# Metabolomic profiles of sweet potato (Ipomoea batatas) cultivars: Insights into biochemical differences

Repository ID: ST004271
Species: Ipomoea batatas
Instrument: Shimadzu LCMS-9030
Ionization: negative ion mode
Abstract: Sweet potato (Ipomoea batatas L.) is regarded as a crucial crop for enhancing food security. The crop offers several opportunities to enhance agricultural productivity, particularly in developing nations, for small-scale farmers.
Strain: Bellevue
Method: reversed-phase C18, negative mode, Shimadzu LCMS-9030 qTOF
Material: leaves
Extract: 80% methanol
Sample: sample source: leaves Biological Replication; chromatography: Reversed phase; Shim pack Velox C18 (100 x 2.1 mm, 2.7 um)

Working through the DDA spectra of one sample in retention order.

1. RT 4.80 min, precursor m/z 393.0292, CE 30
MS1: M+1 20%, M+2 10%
255.0304:9 282.9669:4 283.0252:58 283.1364:2 298.0484:100[C16H10O6-•] 298.1475:2 298.1653:2 313.0719:26[C17H13O6- (SO3 lost)]
Which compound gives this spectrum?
Ion C17H13O9S-, likely [M-H]- of C17H14O9S; structure open.

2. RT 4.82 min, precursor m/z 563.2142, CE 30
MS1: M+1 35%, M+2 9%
133.0280:4 135.0435:4 161.0242:100[C9H5O3-] 162.0270:6 179.0354:12[C9H7O4-] 321.0598:3 381.0853:5 477.2130:3 519.2252:34
What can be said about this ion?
Ion C28H35O12-, likely [M-H]- of C28H36O12; structure open.

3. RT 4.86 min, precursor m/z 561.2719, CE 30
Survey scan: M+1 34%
133.0288:6[C8H5O2-] 135.0462:6 161.0244:100[C9H5O3-] 161.0916:3 161.1093:2 179.0350:24[C9H7O4-] 339.0721:4 561.2719:54[C30H41O10- (precursor)]
Annotation?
Ion C30H41O10-, likely [M-H]- of C30H42O10; structure open. Likely class: Prenol lipids.

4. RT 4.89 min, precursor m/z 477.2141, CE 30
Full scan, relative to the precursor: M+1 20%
133.0303:6 135.0445:8[C8H7O2-] 161.0241:100[C9H5O3-] 161.1491:3 179.0350:9[C9H7O4-] 477.2160:8[C25H33O9- (precursor)]
Identity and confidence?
Ion C25H33O9-, likely [M-H]- of C25H34O9; structure open.

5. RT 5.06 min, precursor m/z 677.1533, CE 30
173.0444:50[C7H9O5-] 179.0338:18[C9H7O4- caffeate] 191.0547:43 353.0880:64[C16H17O9-] 515.1163:100
Best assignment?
[M-H]- of 3,4,5-tricaffeoylquinic acid (C34H30O15); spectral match. O=C(C=Cc1ccc(O)c(O)c1)OC1CC(O)(C(=O)O)CC(OC(=O)C=Cc2ccc(O)c(O)c2)C1OC(=O)C=Cc1ccc(O)c(O)c1. (Organic oxygen compounds / Organooxygen compounds)

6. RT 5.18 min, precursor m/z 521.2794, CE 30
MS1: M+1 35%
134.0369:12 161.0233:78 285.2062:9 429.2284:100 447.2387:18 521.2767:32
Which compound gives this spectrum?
Unassigned.

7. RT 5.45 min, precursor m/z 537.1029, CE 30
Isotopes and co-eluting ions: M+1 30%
161.0241:34[C9H5O3-] 201.0188:58 375.0717:100[C18H15O9-] 469.2210:64
Which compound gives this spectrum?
Composition C25H22NaO12-; not identified further. Another ion of the same compound would help confirm this.

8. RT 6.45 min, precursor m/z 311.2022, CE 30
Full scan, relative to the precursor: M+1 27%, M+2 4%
134.0731:3 149.0970:100[C10H13O-] 149.1942:2
Annotation?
Ion C21H27O2-, likely [M-H]- of C21H28O2; structure open.
Structure candidates for C21H28O2 [M-H]-, most likely first: 2-[(3,5-diethyl-2-hydroxyphenyl)methyl]-4,6-diethylphenol, CCc1cc(CC)c(O)c(Cc2cc(CC)cc(CC)c2O)c1: 0.13 | 4-tert-butyl-2-[(5-tert-butyl-2-hydroxyphenyl)methyl]phenol, CC(C)(C)c1ccc(O)c(Cc2cc(C(C)(C)C)ccc2O)c1: 0.06 | Cc1ccc(C(C)C)c(O)c1Cc1c(C)ccc(C(C)C)c1O: 0.05 | none of these: 0.76

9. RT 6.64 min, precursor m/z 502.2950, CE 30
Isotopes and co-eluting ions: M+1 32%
152.9957:5[C3H6O5P-] 224.0692:8[C7H15NO5P-] 277.2170:100[C18H29O2-] 277.3378:6
Identity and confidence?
Ion C25H45NO7P-, likely [M-H]- of C25H46NO7P; structure open.
Structure candidates for C25H46NO7P [M-H]-, most likely first: CCC=CCC=CCC=CCCCCCCCC(=O)OCC(O)COP(=O)(O)OCCN(C)C: 0.43 | none of these: 0.57

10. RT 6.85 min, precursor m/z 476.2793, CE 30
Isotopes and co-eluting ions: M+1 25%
140.0124:2 152.9941:2 196.0380:7[C5H11NO5P-] 214.0458:3 279.2331:100[C18H31O2-] 279.3330:7 279.8118:2
Identity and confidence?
lysophosphatidylethanolamine; LPE 18:2; C23H44NO7P; [M-H]-. The chain is known only by its carbons and double bonds.

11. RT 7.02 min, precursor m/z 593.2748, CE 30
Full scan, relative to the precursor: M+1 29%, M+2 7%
152.9955:52[C3H6O5P-] 223.0015:3 241.0120:47[C6H10O8P-] 277.2176:100[C18H29O2-] 277.3096:2 315.0493:27 413.2105:12[C21H34O6P-] 593.2750:81[C27H46O12P- (precursor)]
Which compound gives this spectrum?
Fragments are those of a lysophosphatidylinositol. Mass fits LPI 18:3, C27H47O12P, as [M-H]-. The chain is known only by its carbons and double bonds.

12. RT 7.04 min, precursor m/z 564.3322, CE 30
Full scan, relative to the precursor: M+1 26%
224.0700:7 279.2333:100[C18H31O2-] 279.3316:4 504.3105:14[C25H47NO7P- (C2H4O2 lost)]
Identity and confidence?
Lipid: LPC 18:2 (C26H50NO7P, [M+HCOO]-).

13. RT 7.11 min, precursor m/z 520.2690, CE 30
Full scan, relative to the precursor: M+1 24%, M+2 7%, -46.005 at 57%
150.9781:2 152.9953:100[C3H6O5P-] 171.0066:5[C3H8O6P-] 352.2579:7 433.2373:14
Best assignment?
Composition C24H43NO9P-; not identified further. Likely class: Glycerophospholipids.

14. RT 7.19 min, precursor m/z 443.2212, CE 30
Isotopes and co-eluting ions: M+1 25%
110.9849:24[CH4O4P-] 167.0111:27[C4H8O5P-] 185.0225:30[C4H10O6P-] 231.2133:20 275.2017:100[C18H27O2-]
Which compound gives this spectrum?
Composition C22H36O7P-; not identified further. Likely class: Glycerophospholipids.

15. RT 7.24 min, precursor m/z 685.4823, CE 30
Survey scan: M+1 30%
255.2334:31[C16H31O2-] 279.2333:100[C18H31O2-] 423.2533:8 685.4883:7[C38H70O8P- (precursor)]
Identity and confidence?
Ion C38H70O8P-, likely [M-H]- of C38H71O8P; structure open. Likely class: Glycerophospholipids.
Structure candidates for C38H71O8P [M-H]-, most likely first: CCCCCC=CCC=CCCCCCCCC(=O)OCC(COP(=O)(O)OC)OC(=O)CCCCCCCCCCCCCCC (in silico): 0.13 | CCCCCCC=CCCCCCCCC(=O)OCC(COP(=O)(O)OC)OC(=O)CCCCCCCC=CCCCCCCCC: 0.11 | CCCCCCCC=CCCCCCCCC(=O)OCC(COP(=O)(O)OC)OC(=O)CCCCCCCC=CCCCCCCC: 0.04 | none of these: 0.72

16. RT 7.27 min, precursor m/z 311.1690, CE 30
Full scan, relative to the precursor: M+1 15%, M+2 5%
149.0975:6[C10H13O-] 170.0040:4 183.0122:100[C8H7O3S-] 184.0202:16[C8H8O3S-•] 239.0739:2 311.1689:53[C17H27O3S- (precursor)]
Annotation?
Ion C17H27O3S-, likely [M-H]- of C17H28O3S; structure open. Likely class: Benzene and substituted derivatives.
Structure candidates for C17H28O3S [M-H]-, most likely first: 4-undecan-3-ylbenzenesulfonic acid, CCCCCCCCC(CC)c1ccc(S(=O)(=O)O)cc1: 0.13 | 4-undecan-6-ylbenzenesulfonic acid, CCCCCC(CCCCC)c1ccc(S(=O)(=O)O)cc1: 0.11 | C11-LAS, CCCCCCC(CCCC)c1ccc(S(=O)(=O)O)cc1: 0.07 | 4-undecan-2-ylbenzenesulfonic acid, CCCCCCCCCC(C)c1ccc(S(=O)(=O)O)cc1: 0.07 | none of these: 0.62

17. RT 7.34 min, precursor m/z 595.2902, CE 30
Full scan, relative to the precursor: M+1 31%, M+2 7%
152.9957:92[C3H6O5P-] 171.0057:3 223.0014:17[C6H8O7P-] 241.0118:39[C6H10O8P-] 259.0222:3 279.2333:100[C18H31O2-] 279.3347:5 315.0490:40[C9H16O10P-] 333.0596:3 415.2277:2 595.2905:79[C27H48O12P- (precursor)]
What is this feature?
Lipid: LPI 18:2 (C27H49O12P, [M-H]-). The chain is known only by its carbons and double bonds.

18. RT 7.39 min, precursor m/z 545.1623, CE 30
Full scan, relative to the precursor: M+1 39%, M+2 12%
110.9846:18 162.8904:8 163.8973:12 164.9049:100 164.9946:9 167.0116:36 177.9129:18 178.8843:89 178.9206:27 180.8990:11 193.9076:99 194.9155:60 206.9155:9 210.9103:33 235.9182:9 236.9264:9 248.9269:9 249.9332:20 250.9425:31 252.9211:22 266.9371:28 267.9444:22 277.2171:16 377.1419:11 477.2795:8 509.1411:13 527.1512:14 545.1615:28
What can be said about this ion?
No confident match or formula.

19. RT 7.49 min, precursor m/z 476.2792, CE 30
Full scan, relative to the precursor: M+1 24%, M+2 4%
152.9956:83[C3H6O5P-] 171.0064:84[C3H8O6P-] 402.2432:23 476.2795:100[C23H43NO7P- (precursor)]
Which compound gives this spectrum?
Composition C23H43NO7P-; not identified further. Likely class: Glycerophospholipids.

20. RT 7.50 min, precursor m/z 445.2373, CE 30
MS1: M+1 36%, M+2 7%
185.0218:4 277.2177:100[C18H29O2-]
Best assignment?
Composition C22H38O7P-; not identified further.

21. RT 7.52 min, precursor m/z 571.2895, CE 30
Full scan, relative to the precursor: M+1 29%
152.9955:100[C3H6O5P-] 167.0099:4 223.0016:23[C6H8O7P-] 241.0114:50[C6H10O8P-] 255.2322:78[C16H31O2-] 315.0481:44[C9H16O10P-] 571.2899:70[C25H48O12P- (precursor)]
Best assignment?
Lipid: LPI 16:0 (C25H49O12P, [M-H]-). Branching and the place of the chain on the backbone are not determined.

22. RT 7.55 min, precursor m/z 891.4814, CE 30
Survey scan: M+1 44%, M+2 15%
277.2172:59[C18H29O2-] 445.2370:100 445.3417:2 445.3679:3
Best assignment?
Composition C44H77O14P2-; not identified further. Likely class: Glycerophospholipids. Another ion of the same compound would help confirm this.
